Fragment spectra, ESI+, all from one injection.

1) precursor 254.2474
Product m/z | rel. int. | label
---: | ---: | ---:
50.0418 | 0.05 | 
55.0548 | 0.05 | C4H7+ (C12H25NO lost)
57.0704 | 0.05 | C4H9+ (C12H23NO lost)
60.0447 | 0.26 | C2H6NO+ (C14H26 lost)
69.0702 | 0.45 | C5H9+ (C11H23NO lost)
82.0754 | 0.06 | 
83.0856 | 0.24 | C6H11+ (C10H21NO lost)
87.9771 | 0.08 | 
89.9765 | 0.05 | 
97.0872 | 0.06 | 
97.1010 | 0.10 | C7H13+ (C9H19NO lost)
145.9597 | 0.05 | 
212.2380 | 0.42 | C14H30N+ (C2H2O lost)
254.2484 | 1.00 | C16H32NO+ precursor
Which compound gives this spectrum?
Composition C16H32NO+; not identified further. Confidence 1.00. Observed at 5.8 min.

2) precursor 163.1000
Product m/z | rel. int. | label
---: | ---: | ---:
80.9479 | 0.05 | 
82.0289 | 0.02 | 
121.0752 | 0.02 | C7H9N2+ (CH2N2 lost)
122.0709 | 0.13 | C6H8N3+ (C2H3N lost)
123.0787 | 0.05 | C6H9N3+•
123.0914 | 0.03 | C7H11N2+ (CN2 lost)
124.1000 | 0.03 | 
136.0866 | 0.04 | C7H10N3+ (HCN lost)
140.0812 | 0.04 | 
144.9892 | 0.02 | 
147.0913 | 0.04 | 
163.0976 | 1.00 | C8H11N4+ precursor
Best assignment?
Composition C8H11N4+; not identified further. Confidence 0.92. Observed at 5.7 min.

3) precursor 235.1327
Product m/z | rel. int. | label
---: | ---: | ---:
57.0703 | 0.26 | C4H9+ (C10H10O3 lost)
66.0357 | 0.04 | 
151.0748 | 0.06 | C9H11O2+ (C5H8O lost)
161.0595 | 0.10 | C10H9O2+ (C4H10O lost)
166.9792 | 0.04 | 
179.0701 | 0.18 | C10H11O3+ (C4H8 lost)
217.1234 | 0.05 | 
235.1328 | 1.00 | C14H19O3+ precursor
Identity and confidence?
Composition C14H19O3+; not identified further. Confidence 1.00. Observed at 2.4 min.

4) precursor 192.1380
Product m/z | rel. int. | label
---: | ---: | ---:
58.0654 | 0.23 | C3H8N+ (C9H10O lost)
105.0700 | 0.10 | C8H9+ (C4H9NO lost)
133.0646 | 0.75 | C9H9O+ (C3H9N lost)
192.1381 | 1.00 | C12H18NO+ precursor
Which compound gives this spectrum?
Composition C12H18NO+; not identified further. Confidence 0.91. Observed at 1.8 min.
Ranked candidates for C12H18NO [M]+: (4-acetylphenyl)methyl-trimethylazanium, CC(=O)c1ccc(C[N+](C)(C)C)cc1, p=30%; not listed, p=70%

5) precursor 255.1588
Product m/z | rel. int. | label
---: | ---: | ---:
57.0703 | 0.09 | C4H9+ (C10H14O4 lost)
95.0856 | 0.06 | C7H11+ (C7H12O4 lost)
109.1011 | 0.20 | C8H13+ (C6H10O4 lost)
111.0805 | 0.03 | 
125.0961 | 0.06 | C8H13O+ (C6H10O3 lost)
135.0806 | 0.04 | 
137.0962 | 0.08 | C9H13O+ (C5H10O3 lost)
139.0754 | 0.13 | C8H11O2+ (C6H12O2 lost)
149.1325 | 0.12 | C11H17+ (C3H6O4 lost)
151.1117 | 0.03 | 
151.1481 | 0.12 | C11H19+ (C3H4O4 lost)
153.0909 | 0.03 | 
167.1431 | 0.09 | C11H19O+ (C3H4O3 lost)
191.1430 | 0.04 | 
193.1586 | 0.04 | C13H21O+ (CH2O3 lost)
195.1378 | 1.00 | C12H19O2+ (C2H4O2 lost)
196.1410 | 0.06 | 
255.1590 | 0.08 | C14H23O4+ precursor
Which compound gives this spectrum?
Composition C14H23O4+; not identified further. Confidence 0.99. Observed at 2.3 min.

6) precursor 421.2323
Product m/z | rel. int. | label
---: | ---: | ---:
56.9993 | 0.05 | 
60.9200 | 0.05 | 
80.9481 | 0.06 | 
146.9817 | 0.42 | C2H5NaO4P+
221.0550 | 0.09 | C6H15NaO5P+
321.1434 | 0.33 | C12H27NaO6P+ (C6H12O lost)
421.2340 | 1.00 | C18H39NaO7P+ precursor
What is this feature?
Ion C18H39NaO7P+, likely [M+Na]+ of C18H39O7P; structure open. Class: Organic phosphoric acids and derivatives. Confidence 0.98. Observed at 2.6 min.

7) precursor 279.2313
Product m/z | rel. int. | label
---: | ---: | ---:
57.0703 | 0.36 | C4H9+
64.9777 | 0.35 | 
67.0546 | 0.51 | C5H7+
69.0701 | 0.17 | C5H9+
81.0702 | 0.80 | C6H9+ (C12H22O2 lost)
85.1010 | 0.18 | C6H13+ (C12H18O2 lost)
95.0854 | 0.47 | C7H11+ (C11H20O2 lost)
107.0856 | 0.16 | C8H11+ (C10H20O2 lost)
109.1013 | 0.52 | C8H13+ (C10H18O2 lost)
113.0961 | 0.17 | C7H13O+ (C11H18O lost)
121.1010 | 0.19 | C9H13+ (C9H18O2 lost)
123.1167 | 0.19 | C9H15+ (C9H16O2 lost)
127.1109 | 0.12 | C8H15O+ (C10H16O lost)
133.1008 | 0.21 | C10H13+ (C8H18O2 lost)
145.1007 | 0.09 | C11H13+ (C7H18O2 lost)
201.1655 | 0.09 | 
219.0565 | 0.59 | 
279.2317 | 1.00 | C18H31O2+ precursor
Identity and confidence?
Composition C18H31O2+; not identified further. Class: Fatty Acyls. Confidence 1.00. Observed at 2.3 min.

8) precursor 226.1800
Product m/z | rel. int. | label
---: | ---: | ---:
57.0703 | 0.10 | C4H9+ (C9H15NO2 lost)
67.0546 | 0.17 | C5H7+ (C8H17NO2 lost)
69.0700 | 0.17 | C5H9+ (C8H15NO2 lost)
81.0699 | 0.43 | C6H9+ (C7H15NO2 lost)
83.0492 | 0.09 | C5H7O+ (C8H17NO lost)
83.0855 | 0.35 | C6H11+ (C7H13NO2 lost)
84.9598 | 0.15 | 
90.9767 | 0.75 | 
93.0697 | 0.15 | C7H9+ (C6H15NO2 lost)
95.0856 | 0.30 | C7H11+ (C6H13NO2 lost)
97.1010 | 0.31 | C7H13+ (C6H11NO2 lost)
100.0755 | 0.10 | C5H10NO+ (C8H14O lost)
107.0855 | 0.30 | C8H11+ (C5H13NO2 lost)
121.1016 | 0.09 | C9H13+ (C4H11NO2 lost)
163.1480 | 0.18 | C12H19+ (CH5NO2 lost)
180.1745 | 1.00 | C12H22N+ (CH2O2 lost)
181.1588 | 0.14 | C12H21O+ (CH3NO lost)
226.1805 | 0.91 | C13H24NO2+ precursor
Annotation?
Composition C13H24NO2+; not identified further. Confidence 1.00. Observed at 2.2 min.

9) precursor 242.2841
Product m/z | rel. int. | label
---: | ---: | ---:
57.0704 | 0.15 | C4H9+ (C12H27N lost)
59.0225 | 0.01 | 
64.9438 | 0.01 | 
71.0858 | 0.21 | C5H11+ (C11H25N lost)
97.9944 | 0.01 | 
105.1376 | 0.02 | 
130.1589 | 0.09 | C8H20N+ (C8H16 lost)
151.8710 | 0.02 | 
242.2843 | 1.00 | C16H36N+ precursor
Annotation?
Composition C16H36N+; not identified further. Confidence 1.00. Observed at 2.3 min.

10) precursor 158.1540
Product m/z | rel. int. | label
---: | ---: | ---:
57.0704 | 0.06 | C4H9+ (C5H11NO lost)
70.0224 | 0.04 | 
102.0915 | 0.34 | C5H12NO+ (C4H8 lost)
120.9321 | 0.05 | 
158.1543 | 1.00 | C9H20NO+ precursor
Best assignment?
Ion C9H20NO+, likely [M+H]+ of C9H19NO; structure open. Confidence 0.92. Observed at 2.8 min.
Ranked candidates for C9H19NO [M+H]+: N,N-dibutylformamide, CCCCN(C=O)CCCC, p=30%; N-tert-butyl-2,2-dimethylpropanamide, CC(C)(C)NC(=O)C(C)(C)C, p=6%; not listed, p=64%

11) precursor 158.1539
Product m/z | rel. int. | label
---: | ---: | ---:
57.0703 | 0.11 | C4H9+ (C5H11NO lost)
76.9331 | 0.01 | 
102.0913 | 0.46 | C5H12NO+ (C4H8 lost)
103.0947 | 0.02 | 
116.1069 | 0.01 | 
117.9595 | 0.04 | 
135.9701 | 0.02 | 
158.1540 | 1.00 | C9H20NO+ precursor
What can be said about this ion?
Ion C9H20NO+, likely [M+H]+ of C9H19NO; structure open. Confidence 0.98. Observed at 2.3 min.

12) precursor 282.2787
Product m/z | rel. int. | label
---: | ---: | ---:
57.0704 | 0.07 | C4H9+
60.0447 | 0.10 | C2H6NO+
60.0670 | 0.05 | 
69.0701 | 0.22 | C5H9+
71.0859 | 0.09 | C5H11+
74.8947 | 0.05 | 
83.0856 | 0.25 | C6H11+ (C12H25NO lost)
85.1011 | 0.06 | C6H13+ (C12H23NO lost)
86.9339 | 0.05 | 
89.0598 | 0.08 | 
90.0075 | 0.05 | 
97.1011 | 0.12 | C7H13+ (C11H23NO lost)
111.1165 | 0.09 | C8H15+ (C10H21NO lost)
189.0983 | 0.06 | 
240.2687 | 0.42 | C16H34N+ (C2H2O lost)
282.2784 | 1.00 | C18H36NO+ precursor
What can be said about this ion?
Composition C18H36NO+; not identified further. Confidence 1.00. Observed at 5.8 min.
Ranked candidates: N-[(E)-hexadec-2-enyl]acetamide, CCCCCCCCCCCCCC=CCNC(C)=O as [M+H]+, p=26%; N-[(2S,3R)-3-hydroxyhexadecan-2-yl]acetamide, CCCCCCCCCCCCCC(O)C(C)NC(C)=O as [M+H-H2O]+, p=8%; not listed, p=66%

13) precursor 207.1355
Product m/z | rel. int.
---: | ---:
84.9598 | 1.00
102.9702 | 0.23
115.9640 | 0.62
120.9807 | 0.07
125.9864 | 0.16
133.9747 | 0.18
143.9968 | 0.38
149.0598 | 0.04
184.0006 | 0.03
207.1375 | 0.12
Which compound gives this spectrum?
Not annotated. Observed at 2.3 min.

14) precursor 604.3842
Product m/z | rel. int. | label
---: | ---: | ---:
87.0441 | 0.42 | C4H7O2+
121.0649 | 0.21 | C8H9O+
163.0754 | 0.14 | C10H11O2+
177.1275 | 1.00 | C12H17O+
178.1310 | 0.05 | 
207.1017 | 0.58 | C12H15O3+
208.1049 | 0.04 | 
219.1385 | 0.06 | C14H19O2+
263.1640 | 0.61 | C16H23O3+
264.1679 | 0.04 | 
Annotation?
[M+NH4]+ of C34H50O8: Cc1cc(CCC(=O)OCCOCCOCCOC(=O)CCc2cc(C)c(O)c(C(C)(C)C)c2)cc(C(C)(C)C)c1O, or an isomer much like it. Class: Benzene and substituted derivatives. Confidence 0.94. Observed at 2.6 min.
Ranked candidates for C34H50O8 [M+NH4]+: Cc1cc(CCC(=O)OCCOCCOCCOC(=O)CCc2cc(C)c(O)c(C(C)(C)C)c2)cc(C(C)(C)C)c1O, p=43%; not listed, p=57%

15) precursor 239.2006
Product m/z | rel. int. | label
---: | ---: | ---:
55.0547 | 0.05 | C4H7+ (C11H20O2 lost)
57.0704 | 0.05 | C4H9+ (C11H18O2 lost)
69.0700 | 0.18 | C5H9+ (C10H18O2 lost)
73.0650 | 0.10 | C4H9O+ (C11H18O lost)
81.0700 | 0.13 | C6H9+ (C9H18O2 lost)
83.0857 | 0.10 | C6H11+ (C9H16O2 lost)
85.0285 | 0.17 | C4H5O2+ (C11H22 lost)
89.0596 | 0.11 | 
95.0854 | 0.09 | C7H11+ (C8H16O2 lost)
97.0647 | 0.11 | C6H9O+ (C9H18O lost)
99.0441 | 1.00 | C5H7O2+ (C10H20 lost)
101.0963 | 0.15 | C6H13O+ (C9H14O lost)
127.0752 | 0.22 | C7H11O2+ (C8H16 lost)
139.1120 | 0.17 | C9H15O+ (C6H12O lost)
167.1430 | 0.05 | C11H19O+ (C4H8O lost)
174.9800 | 0.09 | 
221.1900 | 0.11 | C15H25O+ (H2O lost)
239.2003 | 0.52 | C15H27O2+ precursor
Best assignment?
Composition C15H27O2+; not identified further. Confidence 1.00. Observed at 2.6 min.

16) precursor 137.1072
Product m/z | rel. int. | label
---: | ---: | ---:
95.0601 | 0.04 | C5H7N2+ (C3H6 lost)
96.0806 | 0.03 | C6H10N+ (C2H3N lost)
97.0762 | 0.02 | C5H9N2+ (C3H4 lost)
109.0759 | 0.05 | C6H9N2+ (C2H4 lost)
110.0720 | 0.03 | 
110.0791 | 0.03 | 
132.9206 | 0.03 | 
137.1072 | 1.00 | C8H13N2+ precursor
Best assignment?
Composition C8H13N2+; not identified further. Confidence 1.00. Observed at 5.7 min.

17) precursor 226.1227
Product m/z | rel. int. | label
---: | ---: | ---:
69.0700 | 0.06 | C5H9+ (C10H7NO lost)
81.0702 | 0.07 | C6H9+ (C9H7NO lost)
83.0854 | 0.12 | C6H11+ (C9H5NO lost)
90.9767 | 0.45 | 
91.0542 | 1.00 | C7H7+ (C8H9NO lost)
92.0577 | 0.04 | 
95.0853 | 0.06 | C7H11+ (C8H5NO lost)
102.9133 | 0.03 | 
107.0857 | 0.13 | C8H11+ (C7H5NO lost)
109.1005 | 0.04 | 
121.1014 | 0.05 | C9H13+ (C6H3NO lost)
141.1428 | 0.03 | 
148.0751 | 0.03 | 
163.1486 | 0.06 | 
173.1329 | 0.04 | 
180.1743 | 0.27 | 
181.1012 | 0.05 | C14H13+ (CH3NO lost)
226.1230 | 0.12 | C15H16NO+ precursor
Which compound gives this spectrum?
Composition C15H16NO+; not identified further. Confidence 1.00. Observed at 2.4 min.

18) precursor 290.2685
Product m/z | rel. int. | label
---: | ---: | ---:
57.0702 | 0.03 | C4H9+
68.9282 | 0.03 | 
74.0603 | 0.06 | C3H8NO+
88.0760 | 0.06 | C4H10NO+
97.9940 | 0.03 | 
122.0811 | 0.04 | C4H12NO3+ (C12H24 lost)
242.2479 | 0.37 | C15H32NO+ (CH4O2 lost)
267.0590 | 0.04 | 
290.2687 | 1.00 | C16H36NO3+ precursor
Annotation?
Composition C16H36NO3+; not identified further. Class: Organonitrogen compounds. Confidence 0.98. Observed at 2.3 min.
Ranked candidates for C16H36NO3 [M]+: dodecyl-hydroxy-bis(2-hydroxyethyl)azanium, CCCCCCCCCCCC[N+](O)(CCO)CCO, p=21%; CCCCCCCCCCCC[N+](CO)(CO)CCO (in silico), p=7%; not listed, p=72%

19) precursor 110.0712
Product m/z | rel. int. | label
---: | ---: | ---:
68.0498 | 0.02 | C4H6N+ (CH2N2 lost)
69.0450 | 0.15 | C3H5N2+ (C2H3N lost)
70.0291 | 0.02 | 
70.0653 | 0.06 | C4H8N+ (CN2 lost)
83.0606 | 0.05 | C4H7N2+ (HCN lost)
87.0040 | 0.04 | 
93.0445 | 0.03 | C5H5N2+ (NH3 lost)
110.0713 | 1.00 | C5H8N3+ precursor
Identity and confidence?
Composition C5H8N3+; not identified further. Confidence 1.00. Observed at 5.7 min.

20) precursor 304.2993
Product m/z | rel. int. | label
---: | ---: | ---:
58.0656 | 0.09 | C3H8N+
66.9696 | 0.04 | 
86.9962 | 0.04 | 
91.0542 | 0.43 | C7H7+
189.9396 | 0.05 | 
212.2373 | 0.19 | C14H30N+ (C7H8 lost)
258.8856 | 0.07 | 
296.8349 | 0.05 | 
304.3001 | 1.00 | C21H38N+ precursor
What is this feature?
[M]+ of C21H38N: Benzododecinium, CCCCCCCCCCCC[N+](C)(C)Cc1ccccc1, or an isomer much like it. Class: Benzene and substituted derivatives. Confidence 0.93. Observed at 2.7 min.
Ranked candidates for C21H38N [M]+: Benzododecinium, CCCCCCCCCCCC[N+](C)(C)Cc1ccccc1, p=47%; not listed, p=53%

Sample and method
Instrument: Q Exactive
Study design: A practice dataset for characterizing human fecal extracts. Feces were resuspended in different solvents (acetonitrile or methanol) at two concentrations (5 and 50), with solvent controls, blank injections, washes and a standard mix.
Run type: blank
Project: Fecal characterization test dataset
Keywords: feces
Accession: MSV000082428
